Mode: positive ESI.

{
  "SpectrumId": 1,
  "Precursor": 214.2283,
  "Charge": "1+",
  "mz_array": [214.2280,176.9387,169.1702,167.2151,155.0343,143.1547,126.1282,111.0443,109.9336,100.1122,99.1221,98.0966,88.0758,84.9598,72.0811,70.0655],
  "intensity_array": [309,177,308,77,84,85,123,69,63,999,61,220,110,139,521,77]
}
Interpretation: Ion C12H28N3+, likely [M+H]+ of C12H27N3; structure open. Likely class: Organonitrogen compounds. (p = 0.90). RT = 0.1 min.
Peak assignments: m/z 70.0655 C4H8N+ loss of C8H20N2; m/z 72.0811 C4H10N+ loss of C8H18N2; m/z 98.0966 C6H12N+ loss of C6H16N2; m/z 100.1122 C6H14N+ loss of C6H14N2; m/z 126.1282 C8H16N+ loss of C4H12N2; m/z 143.1547 C8H19N2+ loss of C4H9N; m/z 169.1702 C10H21N2+ loss of C2H7N; m/z 214.2280 C12H28N3+ precursor

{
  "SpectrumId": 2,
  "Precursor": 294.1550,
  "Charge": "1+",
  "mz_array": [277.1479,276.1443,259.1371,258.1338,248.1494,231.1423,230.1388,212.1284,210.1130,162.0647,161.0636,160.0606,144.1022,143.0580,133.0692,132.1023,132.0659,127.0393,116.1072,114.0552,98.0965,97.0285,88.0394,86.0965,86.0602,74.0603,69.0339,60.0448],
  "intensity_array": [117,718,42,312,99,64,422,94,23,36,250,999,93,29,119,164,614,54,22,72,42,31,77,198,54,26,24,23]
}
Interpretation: Ion C12H24NO7+, likely [M+H]+ of C12H23NO7; structure open. (p = 0.97). RT = 0.9 min.
Ranked candidates for C12H23NO7 [M+H]+: CC(C)CC(NC(C=O)C(O)C(O)C(O)CO)C(=O)O, p=30%; CC(C)CC(NCC(=O)C(O)C(O)C(O)CO)C(=O)O, p=7%; CC(C)(C)C(N)C(=O)OCC(=O)C(O)C(O)C(O)CO, p=7%; 2-[(2,3,4,5-tetrahydroxyoxan-2-yl)methylamino]hexanoic acid, CCCCC(NCC1(O)OCC(O)C(O)C1O)C(=O)O, p=4%; other, p=52%
Peak assignments: m/z 86.0602 C4H8NO+; m/z 86.0965 C5H12N+; m/z 88.0394 C3H6NO2+; m/z 98.0965 C6H12N+ loss of C6H12O7; m/z 114.0552 C5H8NO2+ loss of C7H16O5; m/z 127.0393 C6H7O3+ loss of C6H17NO4; m/z 132.0659 C5H10NO3+ loss of C7H14O4; m/z 132.1023 C6H14NO2+ loss of C6H10O5; m/z 144.1022 C7H14NO2+ loss of C5H10O5; m/z 160.0606 C6H10NO4+ loss of C6H14O3; m/z 212.1284 C11H18NO3+ loss of CH6O4; m/z 230.1388 C11H20NO4+ loss of CH2O2 + H2O; m/z 248.1494 C11H22NO5+ loss of CH2O2; m/z 258.1338 C12H20NO5+ loss of 2 H2O; m/z 276.1443 C12H22NO6+ loss of H2O

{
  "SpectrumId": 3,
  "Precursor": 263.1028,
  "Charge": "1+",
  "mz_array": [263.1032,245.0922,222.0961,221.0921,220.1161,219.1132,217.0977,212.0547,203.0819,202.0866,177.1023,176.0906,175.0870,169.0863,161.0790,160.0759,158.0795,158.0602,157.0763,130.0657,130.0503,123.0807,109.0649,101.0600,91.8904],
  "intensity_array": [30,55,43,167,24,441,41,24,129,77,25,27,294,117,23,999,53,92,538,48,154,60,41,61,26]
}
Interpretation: Ion C13H15N2O4+, likely [M+H]+ of C13H14N2O4; structure open. (p = 0.98). RT = 3.2 min.
Ranked candidates for C13H14N2O4 [M+H]+: O=C(O)CC(=O)NCCc1c[nH]c2ccc(O)cc12 (in silico), p=5%; 2-acetamido-3-(5-hydroxy-1H-indol-3-yl)propanoic acid, CC(=O)NC(Cc1c[nH]c2ccc(O)cc12)C(=O)O, p=5%; other, p=90%
Peak assignments: m/z 101.0600 C5H9O2+ loss of C8H6N2O2; m/z 109.0649 C7H9O+ loss of C6H6N2O3; m/z 123.0807 C8H11O+ loss of C5H4N2O3; m/z 130.0503 C5H8NO3+ loss of C8H7NO; m/z 130.0657 C9H8N+ loss of C4H7NO4; m/z 157.0763 C10H9N2+ loss of C3H6O4; m/z 158.0602 C10H8NO+ loss of C3H7NO3; m/z 160.0759 C10H10NO+ loss of C3H5NO3; m/z 169.0863 C9H13O3+ loss of C4H2N2O; m/z 175.0870 C10H11N2O+ loss of C3H4O3; m/z 202.0866 C12H12NO2+ loss of CH3NO2; m/z 203.0819 C11H11N2O2+ loss of C2H4O2; m/z 217.0977 C12H13N2O2+ loss of CH2O2; m/z 219.1132 C12H15N2O2+ loss of CO2; m/z 221.0921 C11H13N2O3+ loss of C2H2O; m/z 245.0922 C13H13N2O3+ loss of H2O; m/z 263.1032 C13H15N2O4+ precursor

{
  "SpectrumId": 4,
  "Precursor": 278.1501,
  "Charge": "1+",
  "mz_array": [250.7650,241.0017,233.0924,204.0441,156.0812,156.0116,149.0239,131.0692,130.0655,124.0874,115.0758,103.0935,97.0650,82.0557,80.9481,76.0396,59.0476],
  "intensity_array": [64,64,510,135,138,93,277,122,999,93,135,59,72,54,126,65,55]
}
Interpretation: Ion C14H20N3O3+, likely [M+NH4]+ of C14H16N2O3; structure open. (p = 0.80). RT = 3.7 min.
Ranked candidates for C14H16N2O3 [M+NH4]+: ethyl 2-[[2-(1H-indol-3-yl)acetyl]amino]acetate, CCOC(=O)CNC(=O)Cc1c[nH]c2ccccc12, p=18%; other, p=82%
Peak assignments: m/z 76.0396 C2H6NO2+; m/z 97.0650 C6H9O+ loss of C8H11N3O2; m/z 115.0758 C6H11O2+ loss of C8H9N3O; m/z 124.0874 C6H10N3+ loss of C8H10O3; m/z 130.0655 C9H8N+ loss of C5H12N2O3; m/z 149.0239 C8H5O3+ loss of C6H15N3; m/z 156.0812 C11H10N+ loss of C3H10N2O3; m/z 233.0924 C12H13N2O3+ loss of C2H7N

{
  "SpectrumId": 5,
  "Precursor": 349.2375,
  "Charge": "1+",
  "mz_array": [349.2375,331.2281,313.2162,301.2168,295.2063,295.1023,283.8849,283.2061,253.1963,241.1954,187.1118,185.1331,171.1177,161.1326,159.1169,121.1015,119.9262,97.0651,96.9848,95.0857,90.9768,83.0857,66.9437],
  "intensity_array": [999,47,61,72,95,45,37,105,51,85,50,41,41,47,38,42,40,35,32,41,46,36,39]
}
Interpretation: Composition C21H33O4+; not identified further. Likely class: Steroids and steroid derivatives. (p = 0.99). RT = 3.9 min.
Peak assignments: m/z 83.0857 C6H11+; m/z 95.0857 C7H11+; m/z 97.0651 C6H9O+; m/z 121.1015 C9H13+; m/z 159.1169 C12H15+ loss of C9H18O4; m/z 161.1326 C12H17+ loss of C9H16O4; m/z 171.1177 C13H15+ loss of C8H18O4; m/z 185.1331 C14H17+ loss of C7H16O4; m/z 187.1118 C13H15O+ loss of C8H18O3; m/z 241.1954 C18H25+ loss of C3H8O4; m/z 253.1963 C19H25+ loss of C2H8O4; m/z 283.2061 C20H27O+ loss of CH6O3; m/z 295.2063 C21H27O+ loss of 3 H2O; m/z 301.2168 C20H29O2+ loss of CH4O2; m/z 313.2162 C21H29O2+ loss of 2 H2O; m/z 331.2281 C21H31O3+ loss of H2O; m/z 349.2375 C21H33O4+ precursor

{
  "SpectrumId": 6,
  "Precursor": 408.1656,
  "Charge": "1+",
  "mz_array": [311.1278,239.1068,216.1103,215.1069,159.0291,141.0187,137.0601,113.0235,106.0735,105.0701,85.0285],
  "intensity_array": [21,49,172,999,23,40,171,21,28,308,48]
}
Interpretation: Ion C20H26NO8+, likely [M+NH4]+ of C20H22O8; structure open. Likely class: Stilbenes. (p = 1.00). RT = 4.3 min.
Ranked candidates for C20H22O8 [M+NH4]+: O=C(O)C1OC(Oc2cc(O)cc(CCc3ccccc3)c2)C(O)C(O)C1O (in silico), p=24%; other, p=76%
Peak assignments: m/z 85.0285 C4H5O2+; m/z 105.0701 C8H9+; m/z 137.0601 C8H9O2+; m/z 141.0187 C6H5O4+; m/z 215.1069 C14H15O2+ loss of C6H11NO6; m/z 239.1068 C16H15O2+ loss of C4H11NO6

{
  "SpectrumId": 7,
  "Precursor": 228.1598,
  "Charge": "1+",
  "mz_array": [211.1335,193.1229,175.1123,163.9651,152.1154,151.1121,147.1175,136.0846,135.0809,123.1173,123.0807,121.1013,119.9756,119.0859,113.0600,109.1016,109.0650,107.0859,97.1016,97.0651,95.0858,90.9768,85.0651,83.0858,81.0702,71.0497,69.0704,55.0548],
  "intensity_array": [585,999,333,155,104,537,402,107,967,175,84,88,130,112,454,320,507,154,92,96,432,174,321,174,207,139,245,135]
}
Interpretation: Composition C12H22NO3+; not identified further. (p = 1.00). RT = 4.6 min.
Peak assignments: m/z 55.0548 C4H7+ loss of C8H15NO3; m/z 69.0704 C5H9+ loss of C7H13NO3; m/z 71.0497 C4H7O+ loss of C8H15NO2; m/z 81.0702 C6H9+ loss of C6H13NO3; m/z 83.0858 C6H11+ loss of C6H11NO3; m/z 85.0651 C5H9O+ loss of C7H13NO2; m/z 95.0858 C7H11+ loss of C5H11NO3; m/z 97.0651 C6H9O+ loss of C6H13NO2; m/z 97.1016 C7H13+ loss of C5H9NO3; m/z 107.0859 C8H11+ loss of C4H11NO3; m/z 109.0650 C7H9O+ loss of C5H13NO2; m/z 109.1016 C8H13+ loss of C4H9NO3; m/z 113.0600 C6H9O2+ loss of C6H13NO; m/z 119.0859 C9H11+ loss of C3H11NO3; m/z 121.1013 C9H13+ loss of C3H9NO3; m/z 123.0807 C8H11O+ loss of C4H11NO2; m/z 123.1173 C9H15+ loss of C3H7NO3; m/z 135.0809 C9H11O+ loss of C3H11NO2; m/z 147.1175 C11H15+ loss of CH7NO3; m/z 151.1121 C10H15O+ loss of C2H7NO2; m/z 175.1123 C12H15O+ loss of 2 H2O + NH3; m/z 193.1229 C12H17O2+ loss of H2O + NH3; m/z 211.1335 C12H19O3+ loss of NH3

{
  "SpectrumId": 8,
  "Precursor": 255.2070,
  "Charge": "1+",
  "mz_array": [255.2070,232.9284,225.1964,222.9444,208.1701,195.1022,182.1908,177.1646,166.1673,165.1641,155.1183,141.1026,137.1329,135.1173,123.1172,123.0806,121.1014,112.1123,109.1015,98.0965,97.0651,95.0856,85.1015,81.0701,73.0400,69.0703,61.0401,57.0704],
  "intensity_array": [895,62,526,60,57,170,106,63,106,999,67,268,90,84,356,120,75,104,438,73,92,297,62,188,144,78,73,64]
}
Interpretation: Best ion formula, uncertain: C14H27N2O2+. (p = 0.85). RT = 4.6 min.
Peak assignments: m/z 57.0704 C4H9+ loss of C10H18N2O2; m/z 69.0703 C5H9+ loss of C9H18N2O2; m/z 73.0400 C2H5N2O+ loss of C12H22O; m/z 81.0701 C6H9+ loss of C8H18N2O2; m/z 85.1015 C6H13+ loss of C8H14N2O2; m/z 95.0856 C7H11+ loss of C7H16N2O2; m/z 97.0651 C6H9O+ loss of C8H18N2O; m/z 98.0965 C6H12N+ loss of C8H15NO2; m/z 109.1015 C8H13+ loss of C6H14N2O2; m/z 112.1123 C7H14N+ loss of C7H13NO2; m/z 121.1014 C9H13+ loss of C5H14N2O2; m/z 123.0806 C8H11O+ loss of C6H16N2O; m/z 123.1172 C9H15+ loss of C5H12N2O2; m/z 135.1173 C10H15+ loss of C4H12N2O2; m/z 137.1329 C10H17+ loss of C4H10N2O2; m/z 141.1026 C7H13N2O+ loss of C7H14O; m/z 155.1183 C8H15N2O+ loss of C6H12O; m/z 165.1641 C12H21+ loss of C2H6N2O2; m/z 177.1646 C13H21+ loss of CH6N2O2; m/z 182.1908 C12H24N+ loss of C2H3NO2; m/z 208.1701 C13H22NO+ loss of CH5NO; m/z 225.1964 C13H25N2O+ loss of CH2O; m/z 255.2070 C14H27N2O2+ precursor

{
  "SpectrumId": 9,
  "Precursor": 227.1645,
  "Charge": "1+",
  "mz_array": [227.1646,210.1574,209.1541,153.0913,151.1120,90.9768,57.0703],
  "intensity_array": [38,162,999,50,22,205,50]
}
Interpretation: Composition C13H23O3+; not identified further. (p = 1.00). RT = 4.8 min.
Peak assignments: m/z 57.0703 C4H9+ loss of C9H14O3; m/z 153.0913 C9H13O2+ loss of C4H10O; m/z 209.1541 C13H21O2+ loss of H2O; m/z 227.1646 C13H23O3+ precursor

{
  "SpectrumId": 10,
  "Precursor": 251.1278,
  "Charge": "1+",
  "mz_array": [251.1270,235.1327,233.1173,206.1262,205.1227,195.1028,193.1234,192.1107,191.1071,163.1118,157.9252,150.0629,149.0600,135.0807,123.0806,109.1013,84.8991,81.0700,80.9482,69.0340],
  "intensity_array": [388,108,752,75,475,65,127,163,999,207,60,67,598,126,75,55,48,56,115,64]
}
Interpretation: Ion C14H19O4+, likely [M+H]+ of C14H18O4; structure open. (p = 0.88). RT = 5.1 min.
Peak assignments: m/z 69.0340 C4H5O+ loss of C10H14O3; m/z 81.0700 C6H9+ loss of C8H10O4; m/z 109.1013 C8H13+ loss of C6H6O4; m/z 123.0806 C8H11O+ loss of C6H8O3; m/z 135.0807 C9H11O+ loss of C5H8O3; m/z 149.0600 C9H9O2+ loss of C5H10O2; m/z 163.1118 C11H15O+ loss of C3H4O3; m/z 191.1071 C12H15O2+ loss of C2H4O2; m/z 193.1234 C12H17O2+ loss of C2H2O2; m/z 195.1028 C11H15O3+ loss of C3H4O; m/z 205.1227 C13H17O2+ loss of CH2O2; m/z 233.1173 C14H17O3+ loss of H2O; m/z 251.1270 C14H19O4+ precursor

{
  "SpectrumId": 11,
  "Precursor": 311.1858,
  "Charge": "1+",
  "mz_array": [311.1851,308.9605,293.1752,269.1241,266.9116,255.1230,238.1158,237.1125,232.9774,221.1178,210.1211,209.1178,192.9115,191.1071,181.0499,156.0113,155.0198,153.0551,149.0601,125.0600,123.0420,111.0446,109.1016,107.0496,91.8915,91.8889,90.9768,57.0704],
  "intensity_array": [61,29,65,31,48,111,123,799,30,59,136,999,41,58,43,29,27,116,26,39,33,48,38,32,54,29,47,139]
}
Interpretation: Best ion formula, uncertain: C17H27O5+. (p = 0.83). RT = 5.6 min.
Peak assignments: m/z 57.0704 C4H9+; m/z 111.0446 C6H7O2+; m/z 153.0551 C8H9O3+ loss of C9H18O2; m/z 181.0499 C9H9O4+ loss of C8H18O; m/z 191.1071 C12H15O2+ loss of C5H12O3; m/z 209.1178 C12H17O3+ loss of C5H10O2; m/z 221.1178 C13H17O3+ loss of C4H10O2; m/z 237.1125 C13H17O4+ loss of C4H10O; m/z 255.1230 C13H19O5+ loss of C4H8; m/z 293.1752 C17H25O4+ loss of H2O; m/z 311.1851 C17H27O5+ precursor

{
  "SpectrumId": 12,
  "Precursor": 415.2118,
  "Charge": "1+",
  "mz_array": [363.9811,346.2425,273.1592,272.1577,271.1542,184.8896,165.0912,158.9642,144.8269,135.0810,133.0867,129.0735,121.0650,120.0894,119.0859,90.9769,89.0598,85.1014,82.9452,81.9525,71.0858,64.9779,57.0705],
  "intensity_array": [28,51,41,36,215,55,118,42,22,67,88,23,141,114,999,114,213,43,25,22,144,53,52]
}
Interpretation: Composition C24H31O6+; not identified further. (p = 0.97). RT = 6.9 min.
Peak assignments: m/z 57.0705 C4H9+; m/z 71.0858 C5H11+; m/z 85.1014 C6H13+; m/z 119.0859 C9H11+; m/z 121.0650 C8H9O+; m/z 135.0810 C9H11O+; m/z 165.0912 C10H13O2+; m/z 271.1542 C14H23O5+ loss of C10H8O

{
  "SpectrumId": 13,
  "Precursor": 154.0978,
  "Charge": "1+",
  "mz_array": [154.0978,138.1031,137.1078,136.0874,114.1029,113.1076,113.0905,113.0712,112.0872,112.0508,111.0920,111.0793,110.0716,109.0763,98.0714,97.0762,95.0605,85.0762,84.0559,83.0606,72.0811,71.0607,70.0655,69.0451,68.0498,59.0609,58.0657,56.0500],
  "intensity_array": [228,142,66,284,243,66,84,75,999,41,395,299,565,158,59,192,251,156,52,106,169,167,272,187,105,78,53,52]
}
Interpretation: Composition C7H12N3O+; not identified further. (p = 1.00). RT = 8.0 min.
Peak assignments: m/z 56.0500 C3H6N+ loss of C4H6N2O; m/z 58.0657 C3H8N+ loss of C4H4N2O; m/z 59.0609 C2H7N2+ loss of C5H5NO; m/z 68.0498 C4H6N+ loss of C3H6N2O; m/z 69.0451 C3H5N2+ loss of C4H7NO; m/z 70.0655 C4H8N+ loss of C3H4N2O; m/z 71.0607 C3H7N2+ loss of C4H5NO; m/z 72.0811 C4H10N+ loss of C3H2N2O; m/z 83.0606 C4H7N2+ loss of C3H5NO; m/z 84.0559 C3H6N3+ loss of C4H6O; m/z 85.0762 C4H9N2+ loss of C3H3NO; m/z 95.0605 C5H7N2+ loss of C2H5NO; m/z 97.0762 C5H9N2+ loss of C2H3NO; m/z 98.0714 C4H8N3+ loss of C3H4O; m/z 109.0763 C6H9N2+ loss of CH3NO; m/z 110.0716 C5H8N3+ loss of C2H4O; m/z 111.0920 C6H11N2+ loss of HNCO; m/z 112.0508 C4H6N3O+ loss of C3H6; m/z 112.0872 C5H10N3+ loss of C2H2O; m/z 113.0712 C5H9N2O+ loss of C2H3N; m/z 136.0874 C7H10N3+ loss of H2O; m/z 154.0978 C7H12N3O+ precursor

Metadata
Organism: Rattus norvegicus
Mass spectrometer: Q Exactive
Sex: female
Project: Nicotine Feeding Response Metabolomics
